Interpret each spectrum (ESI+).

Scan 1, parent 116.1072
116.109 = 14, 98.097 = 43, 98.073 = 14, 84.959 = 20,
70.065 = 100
Fragment formulas: 98.097 C6H12N+, 70.065 C4H8N+. Composition C6H14NO+; not identified further. Observed at 1.5 min.

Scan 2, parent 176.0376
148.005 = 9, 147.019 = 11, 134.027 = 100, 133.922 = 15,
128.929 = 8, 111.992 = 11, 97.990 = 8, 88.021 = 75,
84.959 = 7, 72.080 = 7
Assigned ions: 148.005 C4H6NO3S+, 134.027 C4H8NO2S+, 88.021 C3H6NS+, 72.080 C4H10N+. Likely formula C6H9NO3S ([M+H]+, ion C6H10NO3S+). Observed at 7.2 min.
Possible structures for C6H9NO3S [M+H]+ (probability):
36% CC(=O)N1CSCC1C(=O)O
6% N-Acetyl-thiaproline, CC(=O)N1CCSC1C(=O)O
3% 2-acetamido-4-sulfanylidenebutanoic acid, CC(=O)NC(CC=S)C(=O)O
55% other

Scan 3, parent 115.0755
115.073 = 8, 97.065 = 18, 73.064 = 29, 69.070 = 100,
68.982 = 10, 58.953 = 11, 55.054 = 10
Main product ions: 97.065 C6H9O+, 73.064 C4H9O+, 69.070 C5H9+. Likely formula C6H10O2 ([M+H]+, ion C6H11O2+). Class: Lactones. Observed at 6.1 min.
Possible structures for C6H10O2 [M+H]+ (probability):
38% Caprolactone, O=C1CCCCCO1
7% 5-Hexanolide, CC1CCCC(=O)O1
5% Gamma-Caprolactone, CCC1CCC(=O)O1
50% other

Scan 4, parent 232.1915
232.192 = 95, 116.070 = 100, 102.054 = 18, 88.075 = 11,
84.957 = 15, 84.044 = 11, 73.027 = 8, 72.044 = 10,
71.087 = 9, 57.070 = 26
Peaks explained: 116.070 C5H10NO2+, 57.070 C4H9+. Composition C12H26NO3+; not identified further. Observed at 10.4 min.

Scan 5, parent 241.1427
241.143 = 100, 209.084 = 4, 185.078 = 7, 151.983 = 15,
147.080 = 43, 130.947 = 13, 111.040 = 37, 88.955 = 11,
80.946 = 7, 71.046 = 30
Unknown. Observed at 13.5 min.

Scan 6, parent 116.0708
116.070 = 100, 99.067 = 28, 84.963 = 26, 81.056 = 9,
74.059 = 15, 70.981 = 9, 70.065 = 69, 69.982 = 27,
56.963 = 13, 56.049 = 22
Likely formula C5H9NO2 ([M+H]+, ion C5H10NO2+). Observed at 2.1 min.
Possible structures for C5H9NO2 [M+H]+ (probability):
6% Allylglycine, C=CCC(N)C(=O)O
4% 3-amino-4-hydroxypent-4-en-2-one, C=C(O)C(N)C(C)=O
4% CC(=N)C(O)C(C)=O (in silico)
86% other

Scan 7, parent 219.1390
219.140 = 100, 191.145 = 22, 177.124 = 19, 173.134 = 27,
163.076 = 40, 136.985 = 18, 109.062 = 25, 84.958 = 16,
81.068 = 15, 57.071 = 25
Peaks explained: 173.134 C13H17+, 163.076 C10H11O2+. Composition C14H19O2+; not identified further. Observed at 15.3 min.

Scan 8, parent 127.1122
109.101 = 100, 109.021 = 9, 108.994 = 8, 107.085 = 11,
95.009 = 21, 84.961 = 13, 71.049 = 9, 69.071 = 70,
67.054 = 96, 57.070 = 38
Main product ions: 109.101 C8H13+, 67.054 C5H7+. Likely formula C8H14O ([M+H]+, ion C8H15O+). Observed at 9.5 min.
Possible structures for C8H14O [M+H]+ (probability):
22% sulcatone, CC(=O)CCC=C(C)C
7% 5-Octen-2-one, CCC=CCCC(C)=O
4% 3,3-dimethylcyclohexan-1-one, CC1(C)CCCC(=O)C1
3% 5-Methyl-5-hepten-2-one, CC=C(C)CCC(C)=O
64% other

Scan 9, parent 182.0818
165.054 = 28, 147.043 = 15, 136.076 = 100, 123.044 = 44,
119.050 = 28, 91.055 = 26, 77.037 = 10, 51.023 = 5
Fragments: 165.054 C9H9O3+, 136.076 C8H10NO+, 123.044 C7H7O2+, 119.050 C8H7O+, 91.055 C7H7+, 51.023 C4H3+. Composition C9H12NO3+; not identified further. Class: Carboxylic acids and derivatives. Observed at 2.8 min.

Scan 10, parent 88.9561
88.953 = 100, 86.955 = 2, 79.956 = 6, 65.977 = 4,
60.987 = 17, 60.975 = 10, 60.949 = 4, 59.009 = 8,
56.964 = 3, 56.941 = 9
No confident match or formula. Observed at 8.9 min.

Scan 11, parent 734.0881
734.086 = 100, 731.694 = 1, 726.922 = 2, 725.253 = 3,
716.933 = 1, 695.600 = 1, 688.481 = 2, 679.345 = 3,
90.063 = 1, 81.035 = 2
Not annotated. Observed at 13.1 min.

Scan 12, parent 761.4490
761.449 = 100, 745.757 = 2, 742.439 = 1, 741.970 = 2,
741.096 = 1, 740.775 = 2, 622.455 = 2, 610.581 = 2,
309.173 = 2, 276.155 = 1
No annotation. Observed at 13.1 min.

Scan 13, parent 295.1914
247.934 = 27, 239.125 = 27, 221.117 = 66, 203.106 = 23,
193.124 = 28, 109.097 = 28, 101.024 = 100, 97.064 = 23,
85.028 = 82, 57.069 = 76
Assigned ions: 101.024 C4H5O3+, 85.028 C4H5O2+. Composition C17H27O4+; not identified further. Observed at 14.0 min.

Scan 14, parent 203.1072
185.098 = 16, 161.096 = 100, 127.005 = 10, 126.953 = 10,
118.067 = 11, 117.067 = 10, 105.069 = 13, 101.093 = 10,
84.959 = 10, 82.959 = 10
Composition C13H15O2+; not identified further. Observed at 13.9 min.
Possible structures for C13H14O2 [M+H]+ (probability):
10% octadecanoyl-[ACP], C=C(C)C1Cc2cc(C(C)=O)ccc2O1
90% other

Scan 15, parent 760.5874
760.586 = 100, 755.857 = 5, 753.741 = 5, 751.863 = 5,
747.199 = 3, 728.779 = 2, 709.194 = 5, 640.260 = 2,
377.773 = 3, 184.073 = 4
Fragments are those of a phosphatidylcholine. Mass fits PC 34:1, C42H82NO8P, as [M+H]+. Observed at 15.0 min.

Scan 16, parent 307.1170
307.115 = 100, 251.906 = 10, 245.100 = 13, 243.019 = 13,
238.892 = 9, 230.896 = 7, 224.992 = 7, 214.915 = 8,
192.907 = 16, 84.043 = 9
Not annotated. Observed at 8.0 min.

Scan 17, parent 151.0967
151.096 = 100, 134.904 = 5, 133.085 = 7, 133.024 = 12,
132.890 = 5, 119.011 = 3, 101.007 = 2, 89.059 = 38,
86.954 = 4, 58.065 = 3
Main product ions: 133.085 C6H13O3+, 89.059 C4H9O2+. Likely formula C6H14O4 ([M+H]+, ion C6H15O4+). Observed at 3.6 min.
Possible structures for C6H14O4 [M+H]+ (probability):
36% Triethylene glycol, OCCOCCOCCO
64% other

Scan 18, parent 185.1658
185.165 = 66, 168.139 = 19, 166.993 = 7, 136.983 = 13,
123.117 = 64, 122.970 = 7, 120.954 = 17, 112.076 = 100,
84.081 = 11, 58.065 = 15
Fragments: 168.139 C10H18NO+, 123.117 C9H15+, 112.076 C6H10NO+, 58.065 C3H8N+. Composition C10H21N2O+; not identified further. Observed at 2.7 min.

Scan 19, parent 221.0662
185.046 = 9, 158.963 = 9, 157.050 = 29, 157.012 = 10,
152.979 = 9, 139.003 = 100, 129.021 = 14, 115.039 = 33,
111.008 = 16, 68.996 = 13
Peaks explained: 185.046 C8H9O5+, 157.050 C7H9O4+, 157.012 C6H5O5+, 115.039 C5H7O3+, 111.008 C5H3O3+, 68.996 C3HO2+. Likely formula C8H12O7 ([M+H]+, ion C8H13O7+). Observed at 5.6 min.
Possible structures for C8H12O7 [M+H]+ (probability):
40% 2-(2-ethoxy-2-oxoethyl)-2-hydroxybutanedioic acid, CCOC(=O)CC(O)(CC(=O)O)C(=O)O
4% Citronensauredimethylester, COC(=O)CC(O)(CC(=O)OC)C(=O)O
3% 3-ethoxycarbonyl-3-hydroxypentanedioic acid, CCOC(=O)C(O)(CC(=O)O)CC(=O)O
53% other

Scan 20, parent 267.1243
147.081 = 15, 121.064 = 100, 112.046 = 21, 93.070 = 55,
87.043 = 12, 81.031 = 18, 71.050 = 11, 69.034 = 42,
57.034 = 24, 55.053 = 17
Fragments: 147.081 C10H11O+, 121.064 C8H9O+, 93.070 C7H9+, 69.034 C4H5O+, 57.034 C3H5O+, 55.053 C4H7+. Composition C14H19O5+; not identified further. Observed at 13.4 min.
Possible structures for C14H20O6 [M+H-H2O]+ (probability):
6% Cc1ccc(C2OC(CO)C(O)C(C(O)CO)O2)cc1
6% Cc1ccc(C2OCC(O)C(C(O)C(O)CO)O2)cc1
88% other

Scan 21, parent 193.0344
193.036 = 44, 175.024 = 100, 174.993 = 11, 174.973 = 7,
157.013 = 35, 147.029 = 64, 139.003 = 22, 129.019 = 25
Putatively Citric acid (C6H8O7, [M+H]+): O=C(O)CC(O)(CC(=O)O)C(=O)O. Observed at 2.4 min.

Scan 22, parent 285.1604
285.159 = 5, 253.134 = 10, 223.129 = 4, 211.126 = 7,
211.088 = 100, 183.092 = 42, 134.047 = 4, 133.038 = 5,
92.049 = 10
Assigned ions: 211.088 C13H11N2O+, 183.092 C12H11N2+. Likely formula C17H20N2O2 ([M+H]+, ion C17H21N2O2+). Observed at 14.6 min.

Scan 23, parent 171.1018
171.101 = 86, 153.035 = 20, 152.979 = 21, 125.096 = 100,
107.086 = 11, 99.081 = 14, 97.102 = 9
Main product ions: 125.096 C8H13O+, 107.086 C8H11+, 99.081 C6H11O+. Likely formula C9H14O3 ([M+H]+, ion C9H15O3+). Observed at 10.6 min.

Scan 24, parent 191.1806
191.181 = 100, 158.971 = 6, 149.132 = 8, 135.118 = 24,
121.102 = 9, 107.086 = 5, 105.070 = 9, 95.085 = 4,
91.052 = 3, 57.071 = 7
Fragment formulas: 149.132 C11H17+, 135.118 C10H15+, 121.102 C9H13+, 107.086 C8H11+, 105.070 C8H9+, 57.071 C4H9+. Composition C14H23+; not identified further. Observed at 14.7 min.

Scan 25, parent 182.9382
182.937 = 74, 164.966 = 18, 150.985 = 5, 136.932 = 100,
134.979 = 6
Composition C5H2ClNaO2P+; not identified further. Observed at 2.3 min.

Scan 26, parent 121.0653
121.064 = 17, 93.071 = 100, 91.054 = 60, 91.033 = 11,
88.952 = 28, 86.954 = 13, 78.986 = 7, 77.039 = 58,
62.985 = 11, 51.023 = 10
Main product ions: 93.071 C7H9+, 91.054 C7H7+, 77.039 C6H5+. Composition C8H9O+; not identified further. Class: Benzene and substituted derivatives. Observed at 13.4 min.

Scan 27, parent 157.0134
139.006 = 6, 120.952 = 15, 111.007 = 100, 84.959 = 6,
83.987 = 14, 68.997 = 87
Likely formula C6H4O5 ([M+H]+, ion C6H5O5+). Observed at 2.3 min.
Possible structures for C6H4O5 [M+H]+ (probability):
9% 4-hydroxy-6-oxopyran-2-carboxylic acid, O=C(O)c1cc(O)cc(=O)o1
9% 2-hydroxy-6-oxopyran-4-carboxylic acid, O=C(O)c1cc(O)oc(=O)c1
6% 4-hydroxy-6-oxopyran-3-carboxylic acid, O=C(O)c1coc(=O)cc1O
76% other

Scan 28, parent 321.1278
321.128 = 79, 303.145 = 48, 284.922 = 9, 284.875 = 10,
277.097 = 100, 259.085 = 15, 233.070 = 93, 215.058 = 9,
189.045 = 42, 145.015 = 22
Unassigned. Observed at 6.3 min.

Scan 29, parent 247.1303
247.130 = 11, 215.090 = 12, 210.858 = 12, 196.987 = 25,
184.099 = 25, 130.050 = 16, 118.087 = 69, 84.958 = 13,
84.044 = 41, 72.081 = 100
Main product ions: 118.087 C5H12NO2+, 72.081 C4H10N+. Likely formula C10H18N2O5 ([M+H]+, ion C10H19N2O5+). Class: Carboxylic acids and derivatives. Observed at 4.1 min.
Possible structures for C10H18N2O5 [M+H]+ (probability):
30% gamma-glutamylvaline, CC(C)C(NC(=O)CCC(N)C(=O)O)C(=O)O
28% 2-amino-5-[[(1S)-1-carboxybutyl]amino]-5-oxopentanoic acid, CCCC(NC(=O)CCC(N)C(=O)O)C(=O)O
42% other

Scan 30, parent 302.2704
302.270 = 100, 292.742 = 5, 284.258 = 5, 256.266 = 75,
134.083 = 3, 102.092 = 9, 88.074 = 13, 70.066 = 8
Fragments: 284.258 C17H34NO2+, 256.266 C16H34NO+, 102.092 C5H12NO+, 70.066 C4H8N+. Likely formula C17H35NO3 ([M+H]+, ion C17H36NO3+). Observed at 15.0 min.

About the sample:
Organism or sample type: Mus musculus
Acquired on: 6545 Q-TOF LC/MS
Study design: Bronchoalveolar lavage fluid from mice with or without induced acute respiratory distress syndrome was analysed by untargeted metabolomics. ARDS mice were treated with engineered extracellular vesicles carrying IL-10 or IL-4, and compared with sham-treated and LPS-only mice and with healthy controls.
This injection: health: ARDS (acute respiratory distress syndrome); extract: chloroform-methanol-water (1:3:1); material: bronchoalveolar lavage fluid; treatment: IL-4 engineered extracellular vesicles; latitude and longitude as deposited: 40.00 N, 83.02 W
Dataset: Untargeted metabolomics of mice BALF (treatment of ARDS with EVs)
MassIVE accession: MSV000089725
